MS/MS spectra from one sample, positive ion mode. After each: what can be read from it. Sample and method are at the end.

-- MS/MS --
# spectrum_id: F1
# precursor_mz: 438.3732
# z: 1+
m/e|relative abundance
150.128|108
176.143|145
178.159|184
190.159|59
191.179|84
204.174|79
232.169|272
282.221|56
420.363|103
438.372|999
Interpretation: Ion C30H48NO+, likely [M+H]+ of C30H47NO; structure open. Class: Prenol lipids. Confidence 0.81. Retention 1488 s.

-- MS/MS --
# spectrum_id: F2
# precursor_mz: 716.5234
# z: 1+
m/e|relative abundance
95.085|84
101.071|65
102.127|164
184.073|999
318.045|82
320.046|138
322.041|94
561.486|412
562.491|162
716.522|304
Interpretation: Ion formula C39H75NO8P+; adduct and structure open. Class: Glycerophospholipids. Confidence 0.98. Retention 1296 s.

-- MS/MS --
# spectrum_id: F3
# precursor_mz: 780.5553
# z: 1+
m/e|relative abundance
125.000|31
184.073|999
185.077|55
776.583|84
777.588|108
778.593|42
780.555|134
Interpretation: [M+H]+ of PC 36:5, C44H78NO8P (rule-based lipid annotation). Only the total of carbons and double bonds is known. Retention 1098 s.

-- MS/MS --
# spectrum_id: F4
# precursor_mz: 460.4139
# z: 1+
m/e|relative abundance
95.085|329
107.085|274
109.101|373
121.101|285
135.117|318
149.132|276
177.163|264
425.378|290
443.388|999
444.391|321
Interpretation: Ion formula C30H54NO2+; adduct and structure open. Confidence 1.00. Retention 1048 s.

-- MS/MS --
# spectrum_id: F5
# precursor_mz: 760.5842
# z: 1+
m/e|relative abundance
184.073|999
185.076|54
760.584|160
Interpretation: [M+H]+ of PC 34:1, C42H82NO8P (rule-based lipid annotation). Retention 1041 s.

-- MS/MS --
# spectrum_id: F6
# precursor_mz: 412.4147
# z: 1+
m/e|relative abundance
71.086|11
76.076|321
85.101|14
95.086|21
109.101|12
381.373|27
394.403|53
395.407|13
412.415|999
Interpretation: Ion C26H54NO2+, likely [M+H]+ of C26H53NO2; structure open. Class: Fatty Acyls. Confidence 0.98. Retention 1099 s.
Chance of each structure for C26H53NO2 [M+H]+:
- N-(3-hydroxypropyl)tricosanamide, CCCCCCCCCCCCCCCCCCCCCCC(=O)NCCCO, p=43%
- N-(2-hydroxypropyl)tricosanamide, CCCCCCCCCCCCCCCCCCCCCCC(=O)NCC(C)O, p=19%
- something else, p=38%

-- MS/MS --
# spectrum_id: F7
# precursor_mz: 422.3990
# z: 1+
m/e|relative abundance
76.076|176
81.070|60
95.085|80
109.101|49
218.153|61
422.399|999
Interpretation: Tentative composition C27H52NO2+. Confidence 0.89. Retention 1057 s.

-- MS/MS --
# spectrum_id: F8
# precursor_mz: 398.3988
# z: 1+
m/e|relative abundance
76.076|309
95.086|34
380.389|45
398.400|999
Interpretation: Ion formula C25H52NO2+; adduct and structure open. Class: Fatty Acyls. Confidence 1.00. Retention 1068 s.
Chance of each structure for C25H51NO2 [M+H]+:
- N-(3-hydroxypropyl)docosanamide, CCCCCCCCCCCCCCCCCCCCCC(=O)NCCCO, p=8%
- N-(2-hydroxypropyl)docosanamide, CCCCCCCCCCCCCCCCCCCCCC(=O)NCC(C)O, p=5%
- something else, p=87%

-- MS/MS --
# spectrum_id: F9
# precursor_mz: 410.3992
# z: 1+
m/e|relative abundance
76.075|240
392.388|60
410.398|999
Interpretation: Ion formula C26H52NO2+; adduct and structure open. Confidence 0.99. Retention 1062 s.
Chance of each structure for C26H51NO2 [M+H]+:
- N-(1-hydroxypropan-2-yl)tricos-22-enamide, C=CCCCCCCCCCCCCCCCCCCCCC(=O)NC(C)CO, p=13%
- something else, p=87%

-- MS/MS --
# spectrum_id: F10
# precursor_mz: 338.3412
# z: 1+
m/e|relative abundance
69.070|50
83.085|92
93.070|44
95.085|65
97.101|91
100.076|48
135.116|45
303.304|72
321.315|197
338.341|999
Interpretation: Ion C22H44NO+, likely [M+H]+ of C22H43NO; structure open. Class: Fatty Acyls. Confidence 0.98. Retention 1010 s.

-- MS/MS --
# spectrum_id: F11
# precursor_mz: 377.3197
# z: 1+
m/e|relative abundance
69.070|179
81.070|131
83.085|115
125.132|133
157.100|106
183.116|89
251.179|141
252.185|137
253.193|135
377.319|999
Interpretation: Ion formula C28H41+; adduct and structure open. Class: Steroids and steroid derivatives. Confidence 1.00. Retention 1078 s.

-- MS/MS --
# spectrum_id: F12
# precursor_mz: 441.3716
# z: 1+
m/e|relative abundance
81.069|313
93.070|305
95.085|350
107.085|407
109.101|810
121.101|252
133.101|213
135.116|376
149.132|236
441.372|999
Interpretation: Ion formula C30H49O2+; adduct and structure open. Class: Prenol lipids. Confidence 1.00. Retention 1041 s.

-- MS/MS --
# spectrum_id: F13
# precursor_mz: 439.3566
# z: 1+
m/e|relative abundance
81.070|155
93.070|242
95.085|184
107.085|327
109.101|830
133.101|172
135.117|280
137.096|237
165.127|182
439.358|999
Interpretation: Ion formula C30H47O2+; adduct and structure open. Confidence 1.00. Retention 1031 s.

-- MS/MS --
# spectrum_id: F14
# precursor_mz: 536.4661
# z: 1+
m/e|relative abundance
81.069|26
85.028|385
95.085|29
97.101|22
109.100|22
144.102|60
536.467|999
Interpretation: Ion formula C33H62NO4+; adduct and structure open. Class: Fatty Acyls. Confidence 0.98. Retention 1003 s.

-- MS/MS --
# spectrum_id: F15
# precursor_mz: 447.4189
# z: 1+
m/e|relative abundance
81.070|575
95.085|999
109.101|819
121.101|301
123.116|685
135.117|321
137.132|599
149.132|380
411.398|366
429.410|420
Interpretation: Ion C30H55O2+, likely [M+H]+ of C30H54O2; structure open. Confidence 0.79. Retention 1022 s.
Chance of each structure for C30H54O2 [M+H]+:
- CC(=CCCC1C(C)(O)CCC2C(C)(C)CCCC21C)CCC1C(C)(C)CCCC1(C)O, p=11%
- CC1(C)CCCC2(C)C1CCC(C)(O)C2CCC1C(C)(O)CCC2C(C)(C)CCCC21C, p=5%
- something else, p=84%

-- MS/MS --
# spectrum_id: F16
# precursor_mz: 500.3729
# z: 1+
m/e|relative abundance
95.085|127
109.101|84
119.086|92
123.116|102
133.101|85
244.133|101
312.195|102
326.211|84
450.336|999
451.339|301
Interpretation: Ion formula C31H50NO4+; adduct and structure open. Confidence 0.97. Retention 1020 s.

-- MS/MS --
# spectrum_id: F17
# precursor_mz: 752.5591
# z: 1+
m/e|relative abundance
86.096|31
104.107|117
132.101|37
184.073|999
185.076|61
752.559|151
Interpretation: Ion formula C43H79NO7P+; adduct and structure open. Class: Glycerophospholipids. Confidence 0.99. Retention 1091 s.

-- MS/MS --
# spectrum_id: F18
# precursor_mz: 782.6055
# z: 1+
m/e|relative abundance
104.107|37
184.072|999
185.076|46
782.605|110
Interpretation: Tentative composition C45H85NO7P+. Confidence 0.85. Retention 1062 s.

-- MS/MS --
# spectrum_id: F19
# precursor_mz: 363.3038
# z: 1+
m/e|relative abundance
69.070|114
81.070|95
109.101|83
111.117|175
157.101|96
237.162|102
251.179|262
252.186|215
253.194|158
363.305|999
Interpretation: Ion formula C27H39+; adduct and structure open. Class: Steroids and steroid derivatives. Confidence 0.95. Retention 1049 s.

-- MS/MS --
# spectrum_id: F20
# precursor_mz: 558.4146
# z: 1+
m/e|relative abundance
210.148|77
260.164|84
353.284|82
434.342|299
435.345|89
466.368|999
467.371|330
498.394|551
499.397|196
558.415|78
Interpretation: Ion C34H56NO5+, likely [M+H]+ of C34H55NO5; structure open. Class: Prenol lipids. Confidence 0.95. Retention 1037 s.

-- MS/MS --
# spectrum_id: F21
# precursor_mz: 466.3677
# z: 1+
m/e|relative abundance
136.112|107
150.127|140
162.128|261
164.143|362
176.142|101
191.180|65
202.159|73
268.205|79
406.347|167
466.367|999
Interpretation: Tentative composition C31H48NO2+. Confidence 0.86. Retention 1497 s.

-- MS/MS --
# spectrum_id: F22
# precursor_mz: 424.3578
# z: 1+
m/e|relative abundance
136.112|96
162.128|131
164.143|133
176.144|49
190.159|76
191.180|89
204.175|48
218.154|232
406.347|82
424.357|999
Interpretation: Ion C29H46NO+, likely [M+H]+ of C29H45NO; structure open. Confidence 0.85. Retention 1485 s.

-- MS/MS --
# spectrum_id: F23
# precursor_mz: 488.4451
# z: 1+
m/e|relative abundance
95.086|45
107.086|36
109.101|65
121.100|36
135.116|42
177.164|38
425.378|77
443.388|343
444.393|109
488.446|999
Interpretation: Tentative composition C32H58NO2+. Confidence 0.64. Retention 1048 s.

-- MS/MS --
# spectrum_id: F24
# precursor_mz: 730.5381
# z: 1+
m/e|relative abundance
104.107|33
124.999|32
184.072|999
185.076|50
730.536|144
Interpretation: Lipid: PC 32:2 (C40H76NO8P, [M+H]+). Only the total of carbons and double bonds is known. Retention 1080 s.

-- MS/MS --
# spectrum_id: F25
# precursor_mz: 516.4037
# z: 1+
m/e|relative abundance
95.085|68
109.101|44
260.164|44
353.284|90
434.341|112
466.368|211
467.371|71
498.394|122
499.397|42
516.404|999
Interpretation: Ion C32H54NO4+, likely [M+H]+ of C32H53NO4; structure open. Confidence 0.93. Retention 1001 s.

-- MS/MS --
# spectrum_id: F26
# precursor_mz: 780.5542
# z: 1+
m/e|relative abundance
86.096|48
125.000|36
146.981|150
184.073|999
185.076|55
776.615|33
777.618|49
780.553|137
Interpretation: Ion C44H79NO8P+, likely [M+H]+ of C44H78NO8P; structure open. Class: Glycerophospholipids. Confidence 0.96. Retention 1302 s.

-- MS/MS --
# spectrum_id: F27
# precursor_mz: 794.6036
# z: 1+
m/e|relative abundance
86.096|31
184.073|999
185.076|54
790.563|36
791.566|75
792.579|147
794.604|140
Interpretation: ether phosphatidylcholine; PC O-38:5; C46H84NO7P; [M+H]+. Retention 996 s.

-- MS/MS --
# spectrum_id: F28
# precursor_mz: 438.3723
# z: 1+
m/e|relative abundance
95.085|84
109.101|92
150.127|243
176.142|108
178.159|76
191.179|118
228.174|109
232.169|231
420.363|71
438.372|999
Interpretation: Ion C30H48NO+, likely [M+H]+ of C30H47NO; structure open. Class: Prenol lipids. Confidence 0.79. Retention 1044 s.

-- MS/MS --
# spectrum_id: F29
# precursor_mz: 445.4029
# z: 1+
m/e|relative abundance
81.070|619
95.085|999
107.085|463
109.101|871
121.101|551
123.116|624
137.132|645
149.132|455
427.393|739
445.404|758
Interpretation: Ion formula C30H53O2+; adduct and structure open. Confidence 1.00. Retention 1034 s.

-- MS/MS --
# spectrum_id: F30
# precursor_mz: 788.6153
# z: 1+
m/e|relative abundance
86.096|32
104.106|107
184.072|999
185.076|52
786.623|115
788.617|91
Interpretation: PC 36:1, C44H86NO8P, [M+H]+; phosphatidylcholine by its class-specific fragments. Only the total of carbons and double bonds is known. Retention 1079 s.

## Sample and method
Sample origin: Hyrtios (sponge)
Study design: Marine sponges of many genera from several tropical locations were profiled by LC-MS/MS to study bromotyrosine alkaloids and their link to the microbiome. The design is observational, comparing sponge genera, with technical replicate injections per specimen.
Preparation in this study: Freeze-dried sponge tissue extracted in dichloromethane-methanol 1:1, resuspended in methanol; C18 reversed-phase UPLC, Bruker ImpactII Qq-TOF, positive ESI, data-dependent MS/MS.
Sample metadata: material: frozen sponge tissue; setting: Solomon Islands; method: C18 reversed phase, positive ESI, Bruker ImpactII Qq-TOF; extract: dichloromethane-methanol (1:1)
Project: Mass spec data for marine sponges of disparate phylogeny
Tags: Marine sponge, Natural products
